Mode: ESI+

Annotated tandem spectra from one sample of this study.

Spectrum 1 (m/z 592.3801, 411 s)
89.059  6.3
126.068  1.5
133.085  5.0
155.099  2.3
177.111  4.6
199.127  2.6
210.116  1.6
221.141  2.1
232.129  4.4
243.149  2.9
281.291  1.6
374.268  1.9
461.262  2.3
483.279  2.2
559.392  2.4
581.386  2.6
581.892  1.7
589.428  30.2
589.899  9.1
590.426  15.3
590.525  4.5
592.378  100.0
Not annotated.

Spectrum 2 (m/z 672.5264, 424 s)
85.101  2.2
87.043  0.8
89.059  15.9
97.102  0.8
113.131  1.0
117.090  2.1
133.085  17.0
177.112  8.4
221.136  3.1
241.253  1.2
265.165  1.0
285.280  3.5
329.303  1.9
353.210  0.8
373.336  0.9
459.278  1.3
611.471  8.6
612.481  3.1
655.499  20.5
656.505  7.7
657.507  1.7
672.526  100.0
C34H74NO11+; most likely C34H70O11 as [M+NH4]+. No structure assigned. Class: Organooxygen compounds. (p = 0.94).
Ranked candidates for C34H70O11 [M+NH4]+: 49% CCCCCCCCCCCCCCOCCOCCOCCOCCOCCOCCOCCOCCOCCOCCO; 51% something else

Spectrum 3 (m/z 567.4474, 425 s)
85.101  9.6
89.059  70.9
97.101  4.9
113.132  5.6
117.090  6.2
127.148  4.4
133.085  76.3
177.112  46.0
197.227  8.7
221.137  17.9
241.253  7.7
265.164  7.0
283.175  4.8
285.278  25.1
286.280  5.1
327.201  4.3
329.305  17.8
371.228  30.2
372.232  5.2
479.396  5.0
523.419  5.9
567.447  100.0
C30H63O9+; most likely C30H62O9 as [M+H]+. No structure assigned. Class: Organooxygen compounds. (p = 0.96).
Ranked candidates for C30H62O9 [M+H]+: 49% CCCCCCCCCCCCCCOCCOCCOCCOCCOCCOCCOCCOCCO; 51% something else

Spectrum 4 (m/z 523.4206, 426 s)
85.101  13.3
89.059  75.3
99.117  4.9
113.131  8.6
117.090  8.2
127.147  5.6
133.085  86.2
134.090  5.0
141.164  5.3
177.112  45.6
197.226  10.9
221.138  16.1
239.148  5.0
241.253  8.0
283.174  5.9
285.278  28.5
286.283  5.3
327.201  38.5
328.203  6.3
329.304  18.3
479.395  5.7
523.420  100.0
C28H59O8+; most likely C28H58O8 as [M+H]+. No structure assigned. Class: Organooxygen compounds. (p = 0.96).
Ranked candidates for C28H58O8 [M+H]+: 45% CCCCCCCCCCCCCCOCCOCCOCCOCCOCCOCCOCCO; 55% something else

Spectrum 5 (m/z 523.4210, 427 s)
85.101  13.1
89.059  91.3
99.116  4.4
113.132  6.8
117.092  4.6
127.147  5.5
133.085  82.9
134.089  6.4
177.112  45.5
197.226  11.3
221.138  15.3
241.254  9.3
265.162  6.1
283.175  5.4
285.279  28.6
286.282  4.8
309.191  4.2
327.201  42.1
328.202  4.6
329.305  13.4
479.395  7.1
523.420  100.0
C28H59O8+; most likely C28H58O8 as [M+H]+. No structure assigned. Class: Organooxygen compounds. (p = 0.96).
Ranked candidates for C28H58O8 [M+H]+: 45% CCCCCCCCCCCCCCOCCOCCOCCOCCOCCOCCOCCO; 55% something else

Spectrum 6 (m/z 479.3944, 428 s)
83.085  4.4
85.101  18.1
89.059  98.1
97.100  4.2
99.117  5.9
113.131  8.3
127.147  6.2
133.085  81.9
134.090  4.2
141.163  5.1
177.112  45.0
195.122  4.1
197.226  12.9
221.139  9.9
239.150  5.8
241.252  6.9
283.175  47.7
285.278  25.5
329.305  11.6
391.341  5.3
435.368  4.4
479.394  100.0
C26H55O7+; most likely C26H54O7 as [M+H]+. No structure assigned. Class: Organooxygen compounds. (p = 0.99).
Ranked candidates for C26H54O7 [M+H]+: 47% 3,6,9,12,15,18-Hexaoxadotriacontan-1-ol, CCCCCCCCCCCCCCOCCOCCOCCOCCOCCOCCO; 53% something else

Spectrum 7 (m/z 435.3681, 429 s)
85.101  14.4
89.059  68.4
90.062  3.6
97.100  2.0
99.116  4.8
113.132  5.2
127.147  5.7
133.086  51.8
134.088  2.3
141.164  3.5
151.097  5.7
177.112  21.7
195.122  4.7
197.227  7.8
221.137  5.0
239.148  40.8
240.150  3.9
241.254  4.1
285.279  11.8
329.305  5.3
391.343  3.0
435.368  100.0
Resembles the [M+H]+ spectrum of Laureth-5 (CCCCCCCCCCCCOCCOCCOCCOCCOCCO, m/z 407.3367); the precursor differs by +C2H4. Ion C24H51O6+, neutral C24H50O6. Most simply C2H4 more (chain two carbons longer, or two methyls), position undetermined. The link is tentative.

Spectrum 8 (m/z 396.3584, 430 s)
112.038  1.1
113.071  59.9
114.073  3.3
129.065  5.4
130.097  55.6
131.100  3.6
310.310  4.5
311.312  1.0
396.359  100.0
C23H46N3O2+; most likely C23H45N3O2 as [M+H]+. No structure assigned. (p = 0.90).
Ranked candidates for C23H45N3O2 [M+H]+: 20% CCCCCCCCCCCCCCCCCC(=O)NCCN1CCNC1=O (in silico); 80% something else

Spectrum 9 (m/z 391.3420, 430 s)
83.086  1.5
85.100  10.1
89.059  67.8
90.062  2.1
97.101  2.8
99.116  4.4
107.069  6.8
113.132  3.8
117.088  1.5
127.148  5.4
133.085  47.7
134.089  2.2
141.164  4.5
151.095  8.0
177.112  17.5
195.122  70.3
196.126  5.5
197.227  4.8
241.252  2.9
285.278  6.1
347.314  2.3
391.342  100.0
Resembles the [M+H]+ spectrum of 3,6,9,12-Tetraoxatetracosan-1-ol (CCCCCCCCCCCCOCCOCCOCCOCCO, m/z 363.3105); the precursor differs by +C2H4. Formula C22H46O5, [M+H]+. The scaffold is a hypothesis.

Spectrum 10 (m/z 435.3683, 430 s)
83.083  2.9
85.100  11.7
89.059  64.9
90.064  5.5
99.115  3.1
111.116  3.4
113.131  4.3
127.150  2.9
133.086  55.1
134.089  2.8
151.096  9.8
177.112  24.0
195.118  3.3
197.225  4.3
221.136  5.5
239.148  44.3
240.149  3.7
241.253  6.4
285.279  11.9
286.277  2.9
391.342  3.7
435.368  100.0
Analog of Laureth-5 (CCCCCCCCCCCCOCCOCCOCCOCCOCCO); mass difference +28.0313, +C2H4. Likely C24H50O6, observed as [M+H]+. Likely change: C2H4 more (chain two carbons longer, or two methyls). The link is tentative.

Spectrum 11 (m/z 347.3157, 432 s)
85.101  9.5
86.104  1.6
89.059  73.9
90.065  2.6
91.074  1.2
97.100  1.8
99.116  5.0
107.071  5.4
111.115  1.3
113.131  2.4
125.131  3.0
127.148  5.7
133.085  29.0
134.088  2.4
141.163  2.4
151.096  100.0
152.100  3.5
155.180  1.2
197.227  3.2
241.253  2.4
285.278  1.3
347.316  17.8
The ion is C20H43O4+. Class: Organooxygen compounds. (p = 1.00)

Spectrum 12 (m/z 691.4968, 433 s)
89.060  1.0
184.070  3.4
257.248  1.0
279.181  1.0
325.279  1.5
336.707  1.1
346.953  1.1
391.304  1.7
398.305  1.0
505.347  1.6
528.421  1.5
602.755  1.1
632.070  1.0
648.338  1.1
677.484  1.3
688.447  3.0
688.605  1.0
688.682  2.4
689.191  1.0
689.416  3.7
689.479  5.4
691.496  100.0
Unassigned.

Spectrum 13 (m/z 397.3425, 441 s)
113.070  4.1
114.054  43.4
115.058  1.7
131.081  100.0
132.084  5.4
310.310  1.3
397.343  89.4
Tentative composition C23H45N2O3+. (p = 0.79)

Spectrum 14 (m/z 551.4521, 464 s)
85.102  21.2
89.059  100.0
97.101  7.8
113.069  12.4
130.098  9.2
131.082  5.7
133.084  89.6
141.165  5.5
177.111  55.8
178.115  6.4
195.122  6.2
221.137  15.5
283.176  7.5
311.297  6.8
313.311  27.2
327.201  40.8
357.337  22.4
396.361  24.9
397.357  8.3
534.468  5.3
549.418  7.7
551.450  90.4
C30H63O8+; most likely C30H62O8 as [M+H]+. No structure assigned. Class: Organooxygen compounds. (p = 0.92).
Ranked candidates for C30H62O8 [M+H]+: 41% CCCCCCCCCCCCCCCCOCCOCCOCCOCCOCCOCCOCCO; 59% something else

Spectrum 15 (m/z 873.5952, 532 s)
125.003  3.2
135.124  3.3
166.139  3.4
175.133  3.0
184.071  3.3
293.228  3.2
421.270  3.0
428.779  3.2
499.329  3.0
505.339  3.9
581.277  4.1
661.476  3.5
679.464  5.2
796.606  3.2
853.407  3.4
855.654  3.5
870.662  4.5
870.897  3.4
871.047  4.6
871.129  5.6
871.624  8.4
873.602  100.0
Unknown.

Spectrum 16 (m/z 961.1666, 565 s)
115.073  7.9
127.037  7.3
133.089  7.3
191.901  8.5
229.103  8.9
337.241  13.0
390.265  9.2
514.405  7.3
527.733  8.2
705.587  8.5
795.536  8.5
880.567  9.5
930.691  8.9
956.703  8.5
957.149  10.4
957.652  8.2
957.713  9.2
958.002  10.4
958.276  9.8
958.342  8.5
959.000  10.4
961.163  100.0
Unassigned.

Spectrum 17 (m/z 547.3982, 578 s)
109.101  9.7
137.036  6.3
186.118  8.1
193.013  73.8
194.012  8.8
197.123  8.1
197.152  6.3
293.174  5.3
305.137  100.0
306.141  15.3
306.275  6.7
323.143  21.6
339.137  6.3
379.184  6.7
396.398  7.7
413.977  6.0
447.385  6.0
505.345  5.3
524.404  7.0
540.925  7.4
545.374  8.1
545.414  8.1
C33H55O6+; most likely C33H54O6 as [M+H]+. No structure assigned. Class: Benzene and substituted derivatives. (p = 0.96).
Ranked candidates for C33H54O6 [M+H]+: 30% Tris(2-ethylhexyl)trimellitate, CCCCC(CC)COC(=O)c1ccc(C(=O)OCC(CC)CCCC)c(C(=O)OCC(CC)CCCC)c1; 23% trioctyl benzene-1,2,4-tricarboxylate, CCCCCCCCOC(=O)c1ccc(C(=O)OCCCCCCCC)c(C(=O)OCCCCCCCC)c1; 4% CCCCCC(C)COC(=O)c1ccc(C(=O)OCCC(C)CCCC)c(C(=O)OCCCCC(C)CC)c1; 43% something else

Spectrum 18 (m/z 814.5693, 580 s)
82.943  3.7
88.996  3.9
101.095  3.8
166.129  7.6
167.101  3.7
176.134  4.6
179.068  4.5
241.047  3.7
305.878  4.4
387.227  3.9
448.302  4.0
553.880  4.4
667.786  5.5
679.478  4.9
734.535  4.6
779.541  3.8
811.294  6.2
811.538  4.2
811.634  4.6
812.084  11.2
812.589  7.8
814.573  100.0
Not annotated.

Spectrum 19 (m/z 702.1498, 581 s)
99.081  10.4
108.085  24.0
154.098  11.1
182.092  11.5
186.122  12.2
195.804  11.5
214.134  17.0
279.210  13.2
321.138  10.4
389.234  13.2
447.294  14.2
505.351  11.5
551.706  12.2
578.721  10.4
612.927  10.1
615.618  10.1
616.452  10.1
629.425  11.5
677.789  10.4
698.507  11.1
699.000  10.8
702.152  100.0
Unknown.

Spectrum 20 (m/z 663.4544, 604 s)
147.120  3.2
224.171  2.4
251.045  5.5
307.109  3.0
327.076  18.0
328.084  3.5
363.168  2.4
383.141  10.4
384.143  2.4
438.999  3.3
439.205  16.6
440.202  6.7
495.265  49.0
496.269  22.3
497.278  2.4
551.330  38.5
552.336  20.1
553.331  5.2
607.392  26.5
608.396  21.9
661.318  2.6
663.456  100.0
C42H63O4P, seen as [M+H]+. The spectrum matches Tris(2,4-di-tert-butylphenyl)phosphate, c1cc(OP(=O)(Oc2ccc(C(C)(C)C)cc2C(C)(C)C)Oc2ccc(C(C)(C)C)cc2C(C)(C)C)c(C(C)(C)C)cc1C(C)(C)C (MSI level 2). (Organic acids and derivatives / Organic phosphoric acids and derivatives)
